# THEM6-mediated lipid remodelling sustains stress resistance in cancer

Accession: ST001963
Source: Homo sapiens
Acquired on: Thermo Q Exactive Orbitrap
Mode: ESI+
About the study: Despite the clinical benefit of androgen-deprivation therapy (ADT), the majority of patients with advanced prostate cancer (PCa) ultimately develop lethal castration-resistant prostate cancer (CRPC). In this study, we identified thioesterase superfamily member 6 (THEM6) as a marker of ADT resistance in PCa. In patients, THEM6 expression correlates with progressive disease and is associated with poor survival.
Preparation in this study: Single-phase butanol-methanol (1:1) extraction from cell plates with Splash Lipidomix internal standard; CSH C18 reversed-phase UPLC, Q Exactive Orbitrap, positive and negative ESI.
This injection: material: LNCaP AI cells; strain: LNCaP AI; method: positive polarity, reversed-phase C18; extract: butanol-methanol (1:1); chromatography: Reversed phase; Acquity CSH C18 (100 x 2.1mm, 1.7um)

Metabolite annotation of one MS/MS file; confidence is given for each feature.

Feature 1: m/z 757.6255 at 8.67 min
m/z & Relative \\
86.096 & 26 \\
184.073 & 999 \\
Lipid SM 38:2;O2 (C43H85N2O6P, [M+H]+); chains and positions are not fixed.
Peak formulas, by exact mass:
  184.073 C5H15NO4P+

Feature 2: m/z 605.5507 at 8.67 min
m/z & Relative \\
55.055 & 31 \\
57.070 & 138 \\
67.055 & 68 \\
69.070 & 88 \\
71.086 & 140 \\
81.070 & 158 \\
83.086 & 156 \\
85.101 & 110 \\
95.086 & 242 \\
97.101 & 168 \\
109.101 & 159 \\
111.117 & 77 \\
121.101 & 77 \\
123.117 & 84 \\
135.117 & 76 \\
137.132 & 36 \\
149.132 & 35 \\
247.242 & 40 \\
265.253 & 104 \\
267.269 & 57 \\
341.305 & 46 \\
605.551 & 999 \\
The ion is C39H73O4+. Class: Glycerolipids.
Peak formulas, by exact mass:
  55.055 C4H7+
  57.070 C4H9+
  67.055 C5H7+
  69.070 C5H9+
  71.086 C5H11+
  81.070 C6H9+
  83.086 C6H11+
  85.101 C6H13+
  95.086 C7H11+
  97.101 C7H13+
  109.101 C8H13+
  111.117 C8H15+
  121.101 C9H13+
  123.117 C9H15+
  135.117 C10H15+
  137.132 C10H17+
  149.132 C11H17+
  247.242 C18H31+
  265.253 C18H33O+
  267.269 C18H35O+
  341.305 C21H41O3+
  605.551 C39H73O4+ precursor

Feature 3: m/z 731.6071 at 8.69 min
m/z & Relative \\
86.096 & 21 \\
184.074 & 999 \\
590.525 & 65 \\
The ion is C41H84N2O6P+. Class: Sphingolipids.
Peak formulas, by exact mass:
  184.074 C5H15NO4P+
  590.525 C34H73NO4P+ (C7H11NO2 lost)

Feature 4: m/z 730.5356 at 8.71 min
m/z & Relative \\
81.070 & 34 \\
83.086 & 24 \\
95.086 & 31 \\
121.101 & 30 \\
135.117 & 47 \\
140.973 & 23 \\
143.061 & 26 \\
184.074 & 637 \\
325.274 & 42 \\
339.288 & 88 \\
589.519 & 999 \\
The ion is C40H77NO8P+. Class: Glycerophospholipids.
Peak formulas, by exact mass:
  135.117 C10H15+
  184.074 C5H15NO4P+
  325.274 C20H37O3+
  339.288 C21H39O3+
  589.519 C38H69O4+ (C2H8NO4P lost)

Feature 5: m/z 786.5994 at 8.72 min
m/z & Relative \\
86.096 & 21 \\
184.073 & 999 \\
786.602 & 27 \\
The ion is C44H85NO8P+. Class: Glycerophospholipids.
Peak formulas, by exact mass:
  184.073 C5H15NO4P+
  786.602 C44H85NO8P+ precursor

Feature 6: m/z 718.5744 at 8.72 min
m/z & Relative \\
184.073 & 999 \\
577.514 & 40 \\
C40H81NO7P+; most likely C40H80NO7P as [M+H]+. No structure assigned. Class: Glycerophospholipids.
Peak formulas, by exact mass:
  184.073 C5H15NO4P+

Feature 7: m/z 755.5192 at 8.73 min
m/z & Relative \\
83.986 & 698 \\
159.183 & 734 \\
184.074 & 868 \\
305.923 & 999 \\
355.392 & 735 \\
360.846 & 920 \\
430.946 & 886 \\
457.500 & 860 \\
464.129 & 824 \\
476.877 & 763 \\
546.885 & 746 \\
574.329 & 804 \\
No confident match or formula.

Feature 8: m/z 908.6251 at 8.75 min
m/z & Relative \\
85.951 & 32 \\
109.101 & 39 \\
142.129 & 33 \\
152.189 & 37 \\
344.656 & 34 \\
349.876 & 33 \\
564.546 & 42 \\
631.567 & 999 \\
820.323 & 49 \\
PI 38:2, C47H87O13P, [M+NH4]+; phosphatidylinositol by its class-specific fragments.
Peak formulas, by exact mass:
  631.567 C41H75O4+

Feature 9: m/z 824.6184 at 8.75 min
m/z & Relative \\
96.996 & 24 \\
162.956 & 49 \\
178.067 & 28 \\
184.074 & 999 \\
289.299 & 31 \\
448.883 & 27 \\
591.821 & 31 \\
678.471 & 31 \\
The ion is C47H87NO8P+. Class: Glycerophospholipids.
Peak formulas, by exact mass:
  184.074 C5H15NO4P+

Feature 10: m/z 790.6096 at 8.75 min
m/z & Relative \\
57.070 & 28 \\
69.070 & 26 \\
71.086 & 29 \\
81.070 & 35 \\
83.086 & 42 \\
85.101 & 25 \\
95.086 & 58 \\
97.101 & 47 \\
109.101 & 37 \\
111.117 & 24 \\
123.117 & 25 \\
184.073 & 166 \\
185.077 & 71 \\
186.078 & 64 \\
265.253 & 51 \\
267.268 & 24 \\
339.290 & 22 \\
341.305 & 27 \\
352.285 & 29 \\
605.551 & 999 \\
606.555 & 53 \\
Not annotated.

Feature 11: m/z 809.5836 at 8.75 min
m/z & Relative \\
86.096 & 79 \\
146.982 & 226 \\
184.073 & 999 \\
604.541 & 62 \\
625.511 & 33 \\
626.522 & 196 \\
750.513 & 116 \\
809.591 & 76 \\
Not annotated.

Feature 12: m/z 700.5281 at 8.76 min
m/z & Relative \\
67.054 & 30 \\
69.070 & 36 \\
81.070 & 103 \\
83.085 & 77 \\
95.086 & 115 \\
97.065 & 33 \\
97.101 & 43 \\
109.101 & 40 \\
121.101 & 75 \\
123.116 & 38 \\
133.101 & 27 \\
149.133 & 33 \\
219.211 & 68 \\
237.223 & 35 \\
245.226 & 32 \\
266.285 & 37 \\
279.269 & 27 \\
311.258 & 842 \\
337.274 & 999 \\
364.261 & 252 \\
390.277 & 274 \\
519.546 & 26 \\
C39H75NO7P+; most likely C39H74NO7P as [M+H]+. No structure assigned. Class: Glycerophospholipids.
Peak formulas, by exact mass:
  81.070 C6H9+
  83.085 C6H11+
  95.086 C7H11+
  97.101 C7H13+
  121.101 C9H13+
  219.211 C16H27+
  311.258 C19H35O3+
  337.274 C21H37O3+
  364.261 C18H39NO4P+
  390.277 C20H41NO4P+

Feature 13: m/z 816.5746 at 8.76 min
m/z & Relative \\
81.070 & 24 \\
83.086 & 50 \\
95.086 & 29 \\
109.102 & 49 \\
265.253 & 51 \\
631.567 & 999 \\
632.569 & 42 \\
PS 38:2, C44H82NO10P, [M+H]+; phosphatidylserine by its class-specific fragments. Sum composition; the individual chains are not resolved.
Peak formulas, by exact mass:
  83.086 C6H11+
  109.102 C8H13+
  265.253 C18H33O+
  631.567 C41H75O4+ (C3H8NO6P lost)

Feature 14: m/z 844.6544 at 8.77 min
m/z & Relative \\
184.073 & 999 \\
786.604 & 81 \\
No annotation.

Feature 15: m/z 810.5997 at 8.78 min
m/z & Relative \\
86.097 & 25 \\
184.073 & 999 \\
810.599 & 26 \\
Lipid PC 38:4 (C46H84NO8P, [M+H]+); chains and positions are not fixed.
Peak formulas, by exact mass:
  184.073 C5H15NO4P+
  810.599 C46H85NO8P+ precursor

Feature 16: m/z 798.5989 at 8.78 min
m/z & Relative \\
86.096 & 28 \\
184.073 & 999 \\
Tentative composition C45H85NO8P+.
Peak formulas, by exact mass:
  184.073 C5H15NO4P+

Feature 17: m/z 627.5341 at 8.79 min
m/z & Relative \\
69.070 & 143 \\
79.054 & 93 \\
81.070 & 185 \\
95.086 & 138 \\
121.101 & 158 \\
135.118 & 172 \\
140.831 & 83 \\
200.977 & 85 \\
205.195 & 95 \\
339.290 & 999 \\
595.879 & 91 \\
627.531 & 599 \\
The ion is C39H72NaO4+. Another ion of the same compound would help confirm this.
Peak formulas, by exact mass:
  69.070 C5H9+
  79.054 C6H7+
  81.070 C6H9+
  95.086 C7H11+
  121.101 C9H13+
  135.118 C10H15+
  205.195 C15H25+
  339.290 C21H39O3+
  627.531 C39H72NaO4+ precursor

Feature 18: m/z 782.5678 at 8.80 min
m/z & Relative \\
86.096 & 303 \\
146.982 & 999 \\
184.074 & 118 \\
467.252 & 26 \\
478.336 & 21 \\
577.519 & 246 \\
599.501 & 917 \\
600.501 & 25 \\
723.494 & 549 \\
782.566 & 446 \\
The ion is C42H82NNaO8P+. Class: Glycerophospholipids.
Peak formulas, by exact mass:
  86.096 C5H12N+
  146.982 C2H5NaO4P+
  723.494 C39H73NaO8P+ (C3H9N lost)
  782.566 C42H82NNaO8P+ precursor

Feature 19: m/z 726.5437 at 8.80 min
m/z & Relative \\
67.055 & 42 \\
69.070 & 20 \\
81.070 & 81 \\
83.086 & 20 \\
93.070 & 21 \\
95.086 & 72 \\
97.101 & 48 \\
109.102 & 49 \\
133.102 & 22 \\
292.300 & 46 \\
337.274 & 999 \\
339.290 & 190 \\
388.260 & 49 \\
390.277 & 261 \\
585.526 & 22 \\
C41H77NO7P+; most likely C41H76NO7P as [M+H]+. No structure assigned. Class: Glycerophospholipids.
Peak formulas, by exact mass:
  67.055 C5H7+
  81.070 C6H9+
  95.086 C7H11+
  97.101 C7H13+
  109.102 C8H13+
  292.300 C20H38N+
  337.274 C21H37O3+
  339.290 C21H39O3+
  388.260 C20H39NO4P+
  390.277 C20H41NO4P+

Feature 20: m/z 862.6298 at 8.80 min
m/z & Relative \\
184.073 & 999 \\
[M+H]+ of PC 42:6, C50H88NO8P (rule-based lipid annotation).
Peak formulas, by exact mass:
  184.073 C5H15NO4P+

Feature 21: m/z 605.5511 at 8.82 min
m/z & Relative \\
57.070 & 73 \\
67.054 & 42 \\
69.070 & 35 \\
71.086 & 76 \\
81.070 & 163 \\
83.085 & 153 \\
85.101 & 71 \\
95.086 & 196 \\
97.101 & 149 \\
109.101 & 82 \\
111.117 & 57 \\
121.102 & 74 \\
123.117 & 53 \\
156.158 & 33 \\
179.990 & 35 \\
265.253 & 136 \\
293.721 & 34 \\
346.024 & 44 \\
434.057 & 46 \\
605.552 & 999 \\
C39H73O4+; most likely C39H74O5 as [M+H-H2O]+. No structure assigned. Class: Glycerolipids.
Peak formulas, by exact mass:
  57.070 C4H9+
  67.054 C5H7+
  69.070 C5H9+
  71.086 C5H11+
  81.070 C6H9+
  83.085 C6H11+
  85.101 C6H13+
  95.086 C7H11+
  97.101 C7H13+
  109.101 C8H13+
  111.117 C8H15+
  121.102 C9H13+
  123.117 C9H15+
  265.253 C18H33O+
  605.552 C39H73O4+ precursor

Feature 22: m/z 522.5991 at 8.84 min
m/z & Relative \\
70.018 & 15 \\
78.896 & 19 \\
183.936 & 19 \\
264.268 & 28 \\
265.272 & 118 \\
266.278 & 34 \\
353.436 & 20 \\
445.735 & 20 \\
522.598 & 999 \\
Not annotated.

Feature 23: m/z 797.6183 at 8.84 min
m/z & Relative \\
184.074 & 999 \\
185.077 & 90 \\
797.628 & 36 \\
Not annotated.

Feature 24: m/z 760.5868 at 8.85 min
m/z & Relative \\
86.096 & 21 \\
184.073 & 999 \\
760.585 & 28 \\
C42H83NO8P+; most likely C42H82NO8P as [M+H]+. No structure assigned. Class: Glycerophospholipids.
Peak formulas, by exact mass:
  184.073 C5H15NO4P+
  760.585 C42H83NO8P+ precursor

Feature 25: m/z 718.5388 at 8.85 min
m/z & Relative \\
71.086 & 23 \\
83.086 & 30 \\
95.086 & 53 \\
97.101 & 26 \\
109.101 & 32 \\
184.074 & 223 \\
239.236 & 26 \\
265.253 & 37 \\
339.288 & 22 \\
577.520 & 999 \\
The ion is C39H77NO8P+.
Peak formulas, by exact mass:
  95.086 C7H11+
  184.074 C5H15NO4P+
  577.520 C37H69O4+ (C2H8NO4P lost)
